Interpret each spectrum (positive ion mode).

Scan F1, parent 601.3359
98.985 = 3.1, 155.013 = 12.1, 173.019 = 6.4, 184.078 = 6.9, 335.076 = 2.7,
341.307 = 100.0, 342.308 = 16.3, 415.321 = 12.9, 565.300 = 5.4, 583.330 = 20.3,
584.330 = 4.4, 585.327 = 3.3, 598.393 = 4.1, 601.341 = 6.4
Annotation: Main product ions: 583.330 C27H52O11P+, 341.307 C21H41O3+. [M+H]+ of LPI 18:0, C27H53O12P. Eluted at 4.8 min.

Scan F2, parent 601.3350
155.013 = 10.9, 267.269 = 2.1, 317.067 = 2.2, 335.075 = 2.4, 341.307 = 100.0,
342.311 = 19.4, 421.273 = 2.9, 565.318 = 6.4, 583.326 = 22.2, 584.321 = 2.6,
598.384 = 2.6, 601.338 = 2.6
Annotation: Peaks explained: 583.326 C27H52O11P+, 565.318 C27H50O10P+, 341.307 C21H41O3+. [M+H]+ of LPI 18:0, C27H53O12P. Eluted at 4.8 min.

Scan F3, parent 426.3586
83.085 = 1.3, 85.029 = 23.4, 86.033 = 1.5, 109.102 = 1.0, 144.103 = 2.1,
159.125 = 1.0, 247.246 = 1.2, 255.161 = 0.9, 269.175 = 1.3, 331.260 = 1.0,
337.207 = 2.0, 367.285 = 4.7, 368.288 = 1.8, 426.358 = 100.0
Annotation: Peaks explained: 367.285 C22H39O4+, 269.175 C15H25O4+, 247.246 C18H31+, 144.103 C7H14NO2+, 85.029 C4H5O2+, 83.085 C6H11+. CAR 18:1, C25H47NO4, [M+H]+; acylcarnitine by its class-specific fragments. The chain is known only by its carbons and double bonds. Eluted at 4.7 min.

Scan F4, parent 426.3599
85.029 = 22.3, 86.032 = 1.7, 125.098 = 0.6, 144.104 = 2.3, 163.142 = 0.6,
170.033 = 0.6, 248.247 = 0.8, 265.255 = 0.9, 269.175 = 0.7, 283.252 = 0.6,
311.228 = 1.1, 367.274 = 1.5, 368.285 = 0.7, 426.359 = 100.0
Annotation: Assigned ions: 144.104 C7H14NO2+, 85.029 C4H5O2+. Ion formula C25H48NO4+; adduct and structure open. Class: Fatty Acyls. Eluted at 4.7 min.

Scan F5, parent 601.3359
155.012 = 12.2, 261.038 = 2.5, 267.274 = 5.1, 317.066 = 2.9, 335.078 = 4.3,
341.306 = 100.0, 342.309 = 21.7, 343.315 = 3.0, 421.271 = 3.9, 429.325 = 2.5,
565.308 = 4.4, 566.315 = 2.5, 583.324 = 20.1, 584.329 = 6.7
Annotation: Peaks explained: 583.324 C27H52O11P+, 341.306 C21H41O3+, 335.078 C9H20O11P+. [M+H]+ of LPI 18:0, C27H53O12P. Eluted at 4.8 min.

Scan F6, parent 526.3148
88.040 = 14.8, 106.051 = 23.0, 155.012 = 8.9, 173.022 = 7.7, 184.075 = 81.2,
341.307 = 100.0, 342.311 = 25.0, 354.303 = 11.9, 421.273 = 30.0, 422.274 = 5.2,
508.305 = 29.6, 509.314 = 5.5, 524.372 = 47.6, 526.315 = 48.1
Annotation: Fragment formulas: 421.273 C21H42O6P+, 341.307 C21H41O3+. [M+H]+ of LPS 18:0, C24H48NO9P. Eluted at 4.9 min.

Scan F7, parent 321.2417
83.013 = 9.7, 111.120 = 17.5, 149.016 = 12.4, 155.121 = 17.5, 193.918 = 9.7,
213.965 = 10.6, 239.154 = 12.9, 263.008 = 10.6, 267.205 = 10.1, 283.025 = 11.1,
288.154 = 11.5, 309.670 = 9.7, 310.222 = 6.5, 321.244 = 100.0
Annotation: Not annotated. Eluted at 5.5 min.

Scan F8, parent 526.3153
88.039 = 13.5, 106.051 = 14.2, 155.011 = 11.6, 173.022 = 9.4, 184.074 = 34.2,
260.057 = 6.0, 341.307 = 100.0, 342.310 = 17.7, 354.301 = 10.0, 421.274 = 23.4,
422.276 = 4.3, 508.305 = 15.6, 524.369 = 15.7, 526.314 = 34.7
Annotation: Assigned ions: 341.307 C21H41O3+, 184.074 C5H15NO4P+. [M+H]+ of LPS 18:0, C24H48NO9P. Eluted at 4.9 min.

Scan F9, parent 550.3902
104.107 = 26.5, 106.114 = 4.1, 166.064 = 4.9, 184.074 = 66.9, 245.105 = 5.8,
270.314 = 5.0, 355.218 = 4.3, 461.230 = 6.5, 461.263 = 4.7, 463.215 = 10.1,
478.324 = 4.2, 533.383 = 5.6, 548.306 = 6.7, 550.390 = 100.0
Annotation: Main product ions: 184.074 C5H15NO4P+, 104.107 C5H14NO+. LPC 20:1, C28H56NO7P, [M+H]+; lysophosphatidylcholine by its class-specific fragments. Eluted at 5.3 min.

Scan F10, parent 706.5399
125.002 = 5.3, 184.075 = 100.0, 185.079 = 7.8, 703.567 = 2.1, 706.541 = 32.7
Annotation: Fragments are those of a phosphatidylcholine. Mass fits PC 30:0, C38H76NO8P, as [M+H]+. Eluted at 5.9 min.

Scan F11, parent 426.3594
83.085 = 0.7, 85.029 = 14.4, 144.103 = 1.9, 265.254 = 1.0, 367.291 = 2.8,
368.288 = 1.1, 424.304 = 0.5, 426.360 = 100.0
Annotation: Main product ions: 144.103 C7H14NO2+, 85.029 C4H5O2+. Fragments are those of a acylcarnitine. Mass fits CAR 18:1, C25H47NO4, as [M+H]+. Eluted at 4.7 min.

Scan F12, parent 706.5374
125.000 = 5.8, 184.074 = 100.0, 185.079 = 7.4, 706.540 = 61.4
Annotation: Fragments: 184.074 C5H15NO4P+, 125.000 C2H6O4P+. Level 3: PC 30:0 | C38H76NO8P | [M+H]+. Eluted at 5.9 min.

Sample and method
Species: Mus musculus
Acquired on: maXis
Run details: treatment: poly I:C, no Streptococcus; material: fetal brain
Title: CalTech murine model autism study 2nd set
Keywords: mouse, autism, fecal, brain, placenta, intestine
